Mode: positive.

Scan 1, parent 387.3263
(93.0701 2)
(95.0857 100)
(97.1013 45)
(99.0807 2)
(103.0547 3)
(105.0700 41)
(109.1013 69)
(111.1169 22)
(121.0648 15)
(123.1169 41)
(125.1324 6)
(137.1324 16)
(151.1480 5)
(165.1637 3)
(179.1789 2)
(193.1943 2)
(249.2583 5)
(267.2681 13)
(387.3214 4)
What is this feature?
The ion is C26H43O2+. Retention time: 39.8 min.
Peak formulas, by exact mass: 95.0857: C7H11+; 97.1013: C7H13+; 105.0700: C8H9+; 109.1013: C8H13+; 111.1169: C8H15+; 121.0648: C8H9O+; 123.1169: C9H15+; 125.1324: C9H17+; 137.1324: C10H17+; 151.1480: C11H19+; 249.2583: C18H33+; 267.2681: C18H35O+; 387.3214: precursor

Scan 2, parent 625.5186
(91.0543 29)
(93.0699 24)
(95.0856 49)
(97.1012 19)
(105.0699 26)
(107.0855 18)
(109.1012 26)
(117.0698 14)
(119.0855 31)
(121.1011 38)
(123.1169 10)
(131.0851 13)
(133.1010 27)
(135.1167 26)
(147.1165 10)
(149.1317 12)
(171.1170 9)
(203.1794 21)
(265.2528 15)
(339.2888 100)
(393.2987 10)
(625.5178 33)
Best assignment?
C41H69O4+; most likely C41H70O5 as [M+H-H2O]+. No structure assigned. Retention time: 40.7 min.
Peak formulas, by exact mass: 91.0543: C7H7+; 93.0699: C7H9+; 95.0856: C7H11+; 97.1012: C7H13+; 105.0699: C8H9+; 107.0855: C8H11+; 109.1012: C8H13+; 117.0698: C9H9+; 119.0855: C9H11+; 121.1011: C9H13+; 123.1169: C9H15+; 131.0851: C10H11+; 133.1010: C10H13+; 135.1167: C10H15+; 147.1165: C11H15+; 149.1317: C11H17+; 171.1170: C13H15+; 203.1794: C15H23+; 265.2528: C18H33O+; 339.2888: C21H39O3+; 393.2987: C24H41O4+; 625.5178: precursor

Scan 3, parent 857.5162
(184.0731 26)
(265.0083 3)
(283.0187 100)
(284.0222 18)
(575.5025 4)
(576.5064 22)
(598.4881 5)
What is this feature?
C43H79NaO13P+; most likely C43H79O13P as [M+Na]+. No structure assigned. Likely class: Glycerophospholipids. Retention time: 39.9 min.
Peak formulas, by exact mass: 184.0731: C9H12O4+•; 283.0187: C6H13NaO9P+

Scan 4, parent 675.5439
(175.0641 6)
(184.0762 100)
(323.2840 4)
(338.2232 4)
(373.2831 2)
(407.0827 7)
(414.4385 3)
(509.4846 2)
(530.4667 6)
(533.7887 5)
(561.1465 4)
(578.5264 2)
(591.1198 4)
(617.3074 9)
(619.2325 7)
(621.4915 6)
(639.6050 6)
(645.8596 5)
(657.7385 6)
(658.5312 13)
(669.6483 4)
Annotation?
Lipid SM 32:1;O2 (C37H75N2O6P, [M+H]+); chains and positions are not fixed. Retention time: 40.9 min.
Peak formulas, by exact mass: 184.0762: C12H10NO+

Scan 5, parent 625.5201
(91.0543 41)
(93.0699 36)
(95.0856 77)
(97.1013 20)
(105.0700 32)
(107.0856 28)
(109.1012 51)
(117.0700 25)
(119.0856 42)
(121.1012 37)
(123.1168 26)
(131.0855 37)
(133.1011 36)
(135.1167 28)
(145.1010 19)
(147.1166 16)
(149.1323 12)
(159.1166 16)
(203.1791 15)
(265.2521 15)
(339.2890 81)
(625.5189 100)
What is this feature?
C41H69O4+; most likely C41H70O5 as [M+H-H2O]+. No structure assigned. Retention time: 39.7 min.
Peak formulas, by exact mass: 91.0543: C7H7+; 93.0699: C7H9+; 95.0856: C7H11+; 97.1013: C7H13+; 105.0700: C8H9+; 107.0856: C8H11+; 109.1012: C8H13+; 117.0700: C9H9+; 119.0856: C9H11+; 121.1012: C9H13+; 123.1168: C9H15+; 131.0855: C10H11+; 133.1011: C10H13+; 135.1167: C10H15+; 145.1010: C11H13+; 147.1166: C11H15+; 149.1323: C11H17+; 159.1166: C12H15+; 203.1791: C15H23+; 265.2521: C18H33O+; 339.2890: C21H39O3+; 625.5189: precursor

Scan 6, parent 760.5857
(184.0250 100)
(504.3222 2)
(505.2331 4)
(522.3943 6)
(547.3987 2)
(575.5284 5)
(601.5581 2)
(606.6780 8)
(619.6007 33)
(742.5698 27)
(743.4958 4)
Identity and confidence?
The ion is C42H83NO8P+. Retention time: 39.1 min.
Peak formulas, by exact mass: 184.0250: C7H6NO5+; 522.3943: C27H57NO6P+; 619.6007: C41H79O3+

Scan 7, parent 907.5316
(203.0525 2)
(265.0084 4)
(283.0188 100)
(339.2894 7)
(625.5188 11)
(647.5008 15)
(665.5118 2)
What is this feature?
C47H81NaO13P+; most likely C47H81O13P as [M+Na]+. No structure assigned. Retention time: 39.9 min.
Peak formulas, by exact mass: 265.0084: C6H11NaO8P+; 283.0188: C6H13NaO9P+; 339.2894: C21H39O3+

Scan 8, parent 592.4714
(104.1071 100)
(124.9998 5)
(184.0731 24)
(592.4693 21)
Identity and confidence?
Lipid LPC O-24:1 (C32H66NO6P, [M+H]+); chains and positions are not fixed. Retention time: 40.8 min.
Peak formulas, by exact mass: 104.1071: C5H14NO+; 124.9998: C2H6O4P+; 184.0731: C5H15NO4P+; 592.4693: precursor

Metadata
Organism or sample type: Homo sapiens
Instrument: LTQ Orbitrap Velos
Sample metadata: material: cultured lung cells, lipid extract; time: 12 h; strain: Calu-3; extract: MPLEx chloroform/methanol, organic phase (lipids); method: lipidomics LC-MS/MS, positive mode, C18 column, LTQ Orbitrap Velos; treatment: mock infection
Dataset: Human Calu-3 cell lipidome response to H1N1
